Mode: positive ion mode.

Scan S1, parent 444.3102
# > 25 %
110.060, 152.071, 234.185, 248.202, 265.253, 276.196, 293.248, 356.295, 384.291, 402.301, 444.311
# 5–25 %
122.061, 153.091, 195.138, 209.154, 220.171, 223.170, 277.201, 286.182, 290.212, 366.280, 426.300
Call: Composition C27H42NO4+; not identified further. Confidence 0.99. Eluted at 24.9 min.
Assigned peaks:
m/z 444.311 precursor
m/z 426.300 C27H40NO3+ (loss of H2O)
m/z 402.301 C25H40NO3+ (loss of C2H2O)
m/z 384.291 C25H38NO2+ (loss of C2H4O2)
m/z 366.280 C25H36NO+ (loss of C2H6O3)
m/z 356.295 C24H38NO+ (loss of C3H4O3)
m/z 293.248 C19H33O2+
m/z 290.212 C18H28NO2+
m/z 286.182 C18H24NO2+
m/z 276.196 C17H26NO2+
m/z 265.253 C18H33O+
m/z 248.202 C16H26NO+
m/z 234.185 C15H24NO+
m/z 223.170 C14H23O2+
m/z 220.171 C14H22NO+
m/z 209.154 C13H21O2+
m/z 195.138 C12H19O2+
m/z 153.091 C9H13O2+
m/z 152.071 C8H10NO2+
m/z 122.061 C7H8NO+
m/z 110.060 C6H8NO+

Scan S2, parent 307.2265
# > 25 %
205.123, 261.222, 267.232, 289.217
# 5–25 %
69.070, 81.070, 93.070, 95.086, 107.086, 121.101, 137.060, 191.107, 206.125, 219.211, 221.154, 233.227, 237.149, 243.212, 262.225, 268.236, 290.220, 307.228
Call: Composition C19H31O3+; not identified further. Confidence 0.99. Eluted at 24.9 min.
Assigned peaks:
m/z 307.228 precursor
m/z 289.217 C19H29O2+ (loss of H2O)
m/z 261.222 C18H29O+ (loss of CH2O2)
m/z 243.212 C18H27+ (loss of CH2O2 + H2O)
m/z 237.149 C14H21O3+ (loss of C5H10)
m/z 233.227 C17H29+ (loss of C2H2O3)
m/z 221.154 C14H21O2+ (loss of C5H10O)
m/z 219.211 C16H27+ (loss of C3H4O3)
m/z 205.123 C13H17O2+
m/z 191.107 C12H15O2+
m/z 137.060 C8H9O2+
m/z 121.101 C9H13+
m/z 107.086 C8H11+
m/z 95.086 C7H11+
m/z 93.070 C7H9+
m/z 81.070 C6H9+
m/z 69.070 C5H9+

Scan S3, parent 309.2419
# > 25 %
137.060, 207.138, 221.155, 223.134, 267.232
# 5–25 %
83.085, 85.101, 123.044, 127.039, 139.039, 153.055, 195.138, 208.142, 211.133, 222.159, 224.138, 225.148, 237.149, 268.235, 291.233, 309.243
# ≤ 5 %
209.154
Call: Composition C19H33O3+; not identified further. Confidence 1.00. Eluted at 25.0 min.
Assigned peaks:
m/z 309.243 precursor
m/z 291.233 C19H31O2+ (loss of H2O)
m/z 267.232 C17H31O2+ (loss of C2H2O)
m/z 237.149 C14H21O3+ (loss of C5H12)
m/z 225.148 C13H21O3+ (loss of C6H12)
m/z 223.134 C13H19O3+ (loss of C6H14)
m/z 221.155 C14H21O2+ (loss of C5H12O)
m/z 211.133 C12H19O3+ (loss of C7H14)
m/z 209.154 C13H21O2+
m/z 207.138 C13H19O2+
m/z 195.138 C12H19O2+
m/z 153.055 C8H9O3+
m/z 139.039 C7H7O3+
m/z 137.060 C8H9O2+
m/z 127.039 C6H7O3+
m/z 123.044 C7H7O2+
m/z 85.101 C6H13+
m/z 83.085 C6H11+

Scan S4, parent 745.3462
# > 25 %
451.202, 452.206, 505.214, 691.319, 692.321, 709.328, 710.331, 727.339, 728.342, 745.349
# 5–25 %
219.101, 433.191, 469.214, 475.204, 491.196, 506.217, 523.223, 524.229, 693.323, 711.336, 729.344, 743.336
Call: Ion C38H46FN8O7+; neutral C38H45FN8O7, RDBE 20; structure open. Eluted at 25.1 min.
Assigned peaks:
m/z 745.349 precursor
m/z 727.339 C38H44FN8O6+ (loss of H2O)
m/z 710.331 C38H44N7O7+ (loss of H2FN)
m/z 709.328 C38H42FN8O5+ (loss of 2 H2O)
m/z 691.319 C38H40FN8O4+ (loss of 3 H2O)

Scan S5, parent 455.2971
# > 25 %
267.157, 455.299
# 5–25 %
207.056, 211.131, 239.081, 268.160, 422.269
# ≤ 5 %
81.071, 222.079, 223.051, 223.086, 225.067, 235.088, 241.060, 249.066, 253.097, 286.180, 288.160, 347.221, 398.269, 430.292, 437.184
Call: Likely formula C23H44O7 ([M+Na]+, ion C23H44NaO7+). Confidence 0.98. Eluted at 25.1 min.
Assigned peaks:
m/z 455.299 precursor
m/z 267.157 C13H24NaO4+
m/z 211.131 C10H20NaO3+

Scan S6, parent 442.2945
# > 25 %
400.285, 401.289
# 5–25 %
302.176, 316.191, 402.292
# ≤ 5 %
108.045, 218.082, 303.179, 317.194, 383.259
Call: Likely formula C27H39NO4 ([M+H]+, ion C27H40NO4+). Confidence 0.96. Eluted at 25.4 min.
Assigned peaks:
m/z 400.285 C25H38NO3+ (loss of C2H2O)
m/z 316.191 C19H26NO3+
m/z 302.176 C18H24NO3+
m/z 108.045 C6H6NO+

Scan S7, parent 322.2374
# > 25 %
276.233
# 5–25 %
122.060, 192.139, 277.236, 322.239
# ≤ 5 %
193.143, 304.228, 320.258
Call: Likely formula C19H31NO3 ([M+H]+, ion C19H32NO3+). Confidence 0.98. Eluted at 25.5 min.
Assigned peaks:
m/z 322.239 precursor
m/z 276.233 C18H30NO+ (loss of CH2O2)
m/z 192.139 C12H18NO+
m/z 122.060 C7H8NO+

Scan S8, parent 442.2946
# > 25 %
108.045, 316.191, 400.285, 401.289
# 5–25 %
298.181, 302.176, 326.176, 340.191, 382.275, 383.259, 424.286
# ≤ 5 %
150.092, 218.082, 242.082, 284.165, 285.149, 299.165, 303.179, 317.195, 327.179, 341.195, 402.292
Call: Composition C27H40NO4+; not identified further. Confidence 0.97. Eluted at 25.9 min.
Assigned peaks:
m/z 424.286 C27H38NO3+ (loss of H2O)
m/z 400.285 C25H38NO3+ (loss of C2H2O)
m/z 383.259 C25H35O3+ (loss of C2H5NO)
m/z 382.275 C25H36NO2+ (loss of C2H4O2)
m/z 340.191 C21H26NO3+
m/z 326.176 C20H24NO3+
m/z 316.191 C19H26NO3+
m/z 302.176 C18H24NO3+
m/z 299.165 C19H23O3+
m/z 298.181 C19H24NO2+
m/z 285.149 C18H21O3+
m/z 284.165 C18H22NO2+
m/z 218.082 C12H12NO3+
m/z 108.045 C6H6NO+

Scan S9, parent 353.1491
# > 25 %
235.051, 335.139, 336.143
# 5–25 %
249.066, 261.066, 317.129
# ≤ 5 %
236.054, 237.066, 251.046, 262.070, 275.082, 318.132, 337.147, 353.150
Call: Likely formula C20H20N2O4 ([M+H]+, ion C20H21N2O4+). Class: Diazanaphthalenes. Confidence 0.96. Eluted at 26.0 min.
Assigned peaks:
m/z 353.150 precursor
m/z 335.139 C20H19N2O3+ (loss of H2O)
m/z 317.129 C20H17N2O2+ (loss of 2 H2O)
m/z 249.066 C15H9N2O2+

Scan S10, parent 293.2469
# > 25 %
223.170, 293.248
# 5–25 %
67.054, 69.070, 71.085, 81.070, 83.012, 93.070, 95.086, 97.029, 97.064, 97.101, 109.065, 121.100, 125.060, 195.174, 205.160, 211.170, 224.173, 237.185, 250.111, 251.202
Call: Composition C19H33O2+; not identified further. Confidence 0.99. Eluted at 26.2 min.
Assigned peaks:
m/z 293.248 precursor
m/z 251.202 C16H27O2+ (loss of C3H6)
m/z 237.185 C15H25O2+ (loss of C4H8)
m/z 223.170 C14H23O2+ (loss of C5H10)
m/z 211.170 C13H23O2+ (loss of C6H10)
m/z 205.160 C14H21O+ (loss of C5H12O)
m/z 195.174 C13H23O+ (loss of C6H10O)
m/z 125.060 C7H9O2+
m/z 109.065 C7H9O+
m/z 97.101 C7H13+
m/z 97.064 C6H9O+
m/z 97.029 C5H5O2+
m/z 95.086 C7H11+
m/z 93.070 C7H9+
m/z 83.012 C4H3O2+
m/z 81.070 C6H9+
m/z 71.085 C5H11+
m/z 69.070 C5H9+
m/z 67.054 C5H7+

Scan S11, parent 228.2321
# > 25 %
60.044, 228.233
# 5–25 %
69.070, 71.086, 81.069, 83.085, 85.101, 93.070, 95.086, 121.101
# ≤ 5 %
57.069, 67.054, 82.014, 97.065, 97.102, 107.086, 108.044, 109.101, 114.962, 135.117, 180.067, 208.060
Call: Likely formula C14H29NO ([M+H]+, ion C14H30NO+). Confidence 0.98. Eluted at 26.3 min.
Assigned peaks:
m/z 228.233 precursor
m/z 121.101 C9H13+
m/z 109.101 C8H13+
m/z 107.086 C8H11+
m/z 97.102 C7H13+
m/z 97.065 C6H9O+
m/z 95.086 C7H11+
m/z 93.070 C7H9+
m/z 85.101 C6H13+
m/z 83.085 C6H11+
m/z 81.069 C6H9+
m/z 71.086 C5H11+
m/z 69.070 C5H9+
m/z 67.054 C5H7+
m/z 60.044 C2H6NO+
m/z 57.069 C4H9+
Candidates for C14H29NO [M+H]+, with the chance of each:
N-dodecylacetamide, CCCCCCCCCCCCNC(C)=O: 0.44
none of these: 0.56

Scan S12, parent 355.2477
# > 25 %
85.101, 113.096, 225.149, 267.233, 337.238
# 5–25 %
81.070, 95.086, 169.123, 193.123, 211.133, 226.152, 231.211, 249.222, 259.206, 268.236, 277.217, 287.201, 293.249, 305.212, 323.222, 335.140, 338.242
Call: Composition C20H35O5+; not identified further. Confidence 1.00. Eluted at 26.4 min.
Assigned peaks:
m/z 337.238 C20H33O4+ (loss of H2O)
m/z 323.222 C19H31O4+ (loss of CH4O)
m/z 305.212 C19H29O3+ (loss of CH6O2)
m/z 293.249 C19H33O2+ (loss of CH2O3)
m/z 287.201 C19H27O2+ (loss of CH8O3)
m/z 277.217 C18H29O2+ (loss of C2H6O3)
m/z 267.233 C17H31O2+ (loss of C3H4O3)
m/z 259.206 C18H27O+ (loss of C2H8O4)
m/z 249.222 C17H29O+
m/z 231.211 C17H27+
m/z 225.149 C13H21O3+
m/z 211.133 C12H19O3+
m/z 193.123 C12H17O2+
m/z 169.123 C10H17O2+
m/z 113.096 C7H13O+
m/z 95.086 C7H11+
m/z 85.101 C6H13+
m/z 81.070 C6H9+

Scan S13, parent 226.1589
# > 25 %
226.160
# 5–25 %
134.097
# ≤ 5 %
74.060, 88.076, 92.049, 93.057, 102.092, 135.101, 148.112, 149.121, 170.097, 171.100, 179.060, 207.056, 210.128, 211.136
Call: Composition C16H20N+; not identified further. Class: Benzene and substituted derivatives. Confidence 1.00. Eluted at 26.4 min.
Assigned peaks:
m/z 226.160 precursor
m/z 210.128 C15H16N+ (loss of CH4)
m/z 170.097 C12H12N+ (loss of C4H8)
m/z 149.121 C10H15N+•
m/z 148.112 C10H14N+ (loss of C6H6)
m/z 134.097 C9H12N+ (loss of C7H8)
m/z 93.057 C6H7N+•
m/z 92.049 C6H6N+

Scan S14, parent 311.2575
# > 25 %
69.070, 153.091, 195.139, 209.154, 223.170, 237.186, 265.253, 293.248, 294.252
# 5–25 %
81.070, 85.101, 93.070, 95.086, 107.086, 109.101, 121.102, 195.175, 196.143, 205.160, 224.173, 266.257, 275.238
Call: Composition C19H35O3+; not identified further. Confidence 1.00. Eluted at 26.5 min.
Assigned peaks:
m/z 293.248 C19H33O2+ (loss of H2O)
m/z 275.238 C19H31O+ (loss of 2 H2O)
m/z 265.253 C18H33O+ (loss of CH2O2)
m/z 237.186 C15H25O2+ (loss of C4H10O)
m/z 223.170 C14H23O2+ (loss of C5H12O)
m/z 209.154 C13H21O2+
m/z 195.175 C13H23O+
m/z 195.139 C12H19O2+
m/z 153.091 C9H13O2+
m/z 121.102 C9H13+
m/z 109.101 C8H13+
m/z 107.086 C8H11+
m/z 95.086 C7H11+
m/z 93.070 C7H9+
m/z 85.101 C6H13+
m/z 81.070 C6H9+
m/z 69.070 C5H9+

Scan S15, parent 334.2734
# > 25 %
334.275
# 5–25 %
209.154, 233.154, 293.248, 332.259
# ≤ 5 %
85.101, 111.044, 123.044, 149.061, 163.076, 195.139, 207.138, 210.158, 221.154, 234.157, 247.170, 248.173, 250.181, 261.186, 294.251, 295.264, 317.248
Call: Composition C21H36NO2+; not identified further. Confidence 0.99. Eluted at 26.5 min.
Assigned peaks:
m/z 334.275 precursor
m/z 317.248 C21H33O2+ (loss of NH3)
m/z 295.264 C19H35O2+ (loss of C2HN)
m/z 293.248 C19H33O2+ (loss of C2H3N)
m/z 261.186 C17H25O2+ (loss of C4H11N)
m/z 250.181 C15H24NO2+ (loss of C6H12)
m/z 247.170 C16H23O2+ (loss of C5H13N)
m/z 233.154 C15H21O2+
m/z 221.154 C14H21O2+
m/z 209.154 C13H21O2+
m/z 207.138 C13H19O2+
m/z 195.139 C12H19O2+
m/z 163.076 C10H11O2+
m/z 149.061 C9H9O2+
m/z 123.044 C7H7O2+
m/z 111.044 C6H7O2+
m/z 85.101 C6H13+

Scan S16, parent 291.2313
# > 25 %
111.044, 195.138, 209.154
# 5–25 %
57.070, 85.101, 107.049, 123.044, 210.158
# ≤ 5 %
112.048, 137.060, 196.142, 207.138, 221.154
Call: Composition C19H31O2+; not identified further. Confidence 0.99. Eluted at 26.7 min.
Assigned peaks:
m/z 209.154 C13H21O2+ (loss of C6H10)
m/z 195.138 C12H19O2+ (loss of C7H12)
m/z 123.044 C7H7O2+
m/z 111.044 C6H7O2+
m/z 107.049 C7H7O+
m/z 85.101 C6H13+
m/z 57.070 C4H9+

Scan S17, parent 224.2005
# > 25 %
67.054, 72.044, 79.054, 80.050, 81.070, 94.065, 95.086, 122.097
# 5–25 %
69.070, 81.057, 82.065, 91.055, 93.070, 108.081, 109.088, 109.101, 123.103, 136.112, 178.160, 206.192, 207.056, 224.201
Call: Composition C14H26NO+; not identified further. Confidence 1.00. Eluted at 27.0 min.
Assigned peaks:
m/z 224.201 precursor
m/z 206.192 C14H24N+ (loss of H2O)
m/z 178.160 C12H20N+ (loss of C2H6O)
m/z 136.112 C9H14N+ (loss of C5H12O)
m/z 122.097 C8H12N+
m/z 109.101 C8H13+
m/z 108.081 C7H10N+
m/z 95.086 C7H11+
m/z 94.065 C6H8N+
m/z 93.070 C7H9+
m/z 91.055 C7H7+
m/z 82.065 C5H8N+
m/z 81.070 C6H9+
m/z 80.050 C5H6N+
m/z 79.054 C6H7+
m/z 72.044 C3H6NO+
m/z 69.070 C5H9+
m/z 67.054 C5H7+

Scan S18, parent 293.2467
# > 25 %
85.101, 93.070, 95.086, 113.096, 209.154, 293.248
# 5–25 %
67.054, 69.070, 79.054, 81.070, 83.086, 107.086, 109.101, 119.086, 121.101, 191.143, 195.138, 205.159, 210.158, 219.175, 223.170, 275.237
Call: Composition C19H33O2+; not identified further. Confidence 1.00. Eluted at 27.1 min.
Assigned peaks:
m/z 293.248 precursor
m/z 275.237 C19H31O+ (loss of H2O)
m/z 223.170 C14H23O2+ (loss of C5H10)
m/z 219.175 C15H23O+ (loss of C4H10O)
m/z 209.154 C13H21O2+ (loss of C6H12)
m/z 205.159 C14H21O+ (loss of C5H12O)
m/z 195.138 C12H19O2+ (loss of C7H14)
m/z 191.143 C13H19O+
m/z 121.101 C9H13+
m/z 119.086 C9H11+
m/z 113.096 C7H13O+
m/z 109.101 C8H13+
m/z 107.086 C8H11+
m/z 95.086 C7H11+
m/z 93.070 C7H9+
m/z 85.101 C6H13+
m/z 83.086 C6H11+
m/z 81.070 C6H9+
m/z 79.054 C6H7+
m/z 69.070 C5H9+
m/z 67.054 C5H7+

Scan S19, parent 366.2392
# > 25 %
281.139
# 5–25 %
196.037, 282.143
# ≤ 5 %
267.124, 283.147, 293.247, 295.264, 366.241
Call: Likely formula C22H33NO2 ([M+Na]+, ion C22H33NNaO2+). This ion alone may not settle the call. Confidence 0.91. Eluted at 27.6 min.
Assigned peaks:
m/z 366.241 precursor
m/z 281.139 C16H20NNaO2+•
m/z 196.037 C10H7NNaO2+

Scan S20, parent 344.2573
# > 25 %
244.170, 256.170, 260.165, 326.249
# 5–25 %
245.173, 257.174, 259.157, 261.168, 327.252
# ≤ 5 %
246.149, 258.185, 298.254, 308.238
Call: Likely formula C22H33NO2 ([M+H]+, ion C22H34NO2+). Confidence 0.98. Eluted at 27.6 min.
Assigned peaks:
m/z 326.249 C22H32NO+ (loss of H2O)
m/z 308.238 C22H30N+ (loss of 2 H2O)
m/z 260.165 C16H22NO2+ (loss of C6H12)
m/z 256.170 C17H22NO+ (loss of C5H12O)
m/z 244.170 C16H22NO+

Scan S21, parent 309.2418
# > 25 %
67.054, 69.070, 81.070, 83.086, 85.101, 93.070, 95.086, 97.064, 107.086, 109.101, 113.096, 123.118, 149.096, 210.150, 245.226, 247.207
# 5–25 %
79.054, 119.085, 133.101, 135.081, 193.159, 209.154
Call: Composition C19H33O3+; not identified further. Confidence 1.00. Eluted at 28.0 min.
Assigned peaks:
m/z 247.207 C17H27O+ (loss of C2H6O2)
m/z 245.226 C18H29+ (loss of CH2O2 + H2O)
m/z 209.154 C13H21O2+
m/z 193.159 C13H21O+
m/z 149.096 C10H13O+
m/z 135.081 C9H11O+
m/z 133.101 C10H13+
m/z 123.118 C9H15+
m/z 119.085 C9H11+
m/z 113.096 C7H13O+
m/z 109.101 C8H13+
m/z 107.086 C8H11+
m/z 97.064 C6H9O+
m/z 95.086 C7H11+
m/z 93.070 C7H9+
m/z 85.101 C6H13+
m/z 83.086 C6H11+
m/z 81.070 C6H9+
m/z 79.054 C6H7+
m/z 69.070 C5H9+
m/z 67.054 C5H7+

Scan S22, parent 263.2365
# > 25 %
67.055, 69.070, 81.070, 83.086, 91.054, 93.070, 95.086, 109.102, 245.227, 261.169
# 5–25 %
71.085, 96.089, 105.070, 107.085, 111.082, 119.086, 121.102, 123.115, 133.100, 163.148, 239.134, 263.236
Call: Composition C18H31O+; not identified further. Confidence 1.00. Eluted at 28.2 min.
Assigned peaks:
m/z 263.236 precursor
m/z 245.227 C18H29+ (loss of H2O)
m/z 163.148 C12H19+
m/z 121.102 C9H13+
m/z 119.086 C9H11+
m/z 111.082 C7H11O+
m/z 109.102 C8H13+
m/z 107.085 C8H11+
m/z 105.070 C8H9+
m/z 95.086 C7H11+
m/z 93.070 C7H9+
m/z 91.054 C7H7+
m/z 83.086 C6H11+
m/z 81.070 C6H9+
m/z 71.085 C5H11+
m/z 69.070 C5H9+
m/z 67.055 C5H7+

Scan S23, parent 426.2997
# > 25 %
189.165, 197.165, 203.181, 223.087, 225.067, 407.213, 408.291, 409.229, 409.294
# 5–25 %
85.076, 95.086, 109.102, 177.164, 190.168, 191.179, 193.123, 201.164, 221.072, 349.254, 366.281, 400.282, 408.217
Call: Composition C27H40NO3+; not identified further. Confidence 0.92. Eluted at 28.4 min.
Assigned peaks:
m/z 408.291 C27H38NO2+ (loss of H2O)
m/z 366.281 C25H36NO+ (loss of C2H4O2)
m/z 349.254 C25H33O+ (loss of C2H7NO2)
m/z 203.181 C15H23+
m/z 201.164 C15H21+
m/z 193.123 C12H17O2+
m/z 191.179 C14H23+
m/z 189.165 C14H21+
m/z 177.164 C13H21+
m/z 109.102 C8H13+
m/z 95.086 C7H11+

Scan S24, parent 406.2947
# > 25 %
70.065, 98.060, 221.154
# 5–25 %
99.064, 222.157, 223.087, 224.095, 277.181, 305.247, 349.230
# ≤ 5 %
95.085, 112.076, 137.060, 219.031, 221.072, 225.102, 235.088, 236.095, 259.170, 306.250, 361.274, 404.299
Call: Composition C24H40NO4+; not identified further. Confidence 0.92. Eluted at 28.5 min.
Assigned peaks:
m/z 277.181 C17H25O3+
m/z 221.154 C14H21O2+
m/z 98.060 C5H8NO+
m/z 70.065 C4H8N+
Candidates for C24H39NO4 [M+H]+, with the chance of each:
CCCCCCCOc1ccc(OC)c(C2(C)CCN(CCCC(=O)O)CC2)c1: 0.13
none of these: 0.87

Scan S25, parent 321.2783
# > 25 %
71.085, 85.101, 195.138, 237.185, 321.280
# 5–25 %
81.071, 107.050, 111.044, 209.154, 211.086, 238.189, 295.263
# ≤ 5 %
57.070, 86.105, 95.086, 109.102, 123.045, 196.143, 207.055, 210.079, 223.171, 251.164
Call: Likely formula C21H36O2 ([M+H]+, ion C21H37O2+). Class: Phenols. Confidence 0.98. Eluted at 28.6 min.
Assigned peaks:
m/z 321.280 precursor
m/z 295.263 C19H35O2+ (loss of C2H2)
m/z 237.185 C15H25O2+ (loss of C6H12)
m/z 209.154 C13H21O2+
m/z 195.138 C12H19O2+
m/z 123.045 C7H7O2+
m/z 111.044 C6H7O2+
m/z 107.050 C7H7O+
m/z 85.101 C6H13+
m/z 81.071 C6H9+
m/z 71.085 C5H11+
m/z 57.070 C4H9+

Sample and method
Species: Pseudomonas aurantiaca
Acquired on: maXis
Preparation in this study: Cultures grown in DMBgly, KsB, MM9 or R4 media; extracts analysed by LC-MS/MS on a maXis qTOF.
Strain: PB-St2
Medium: KsB
Title: Dataset Creation from GNPS Molcular Networking - Pseudomonas, streptomycetes, and Nocardia spp.
Tags: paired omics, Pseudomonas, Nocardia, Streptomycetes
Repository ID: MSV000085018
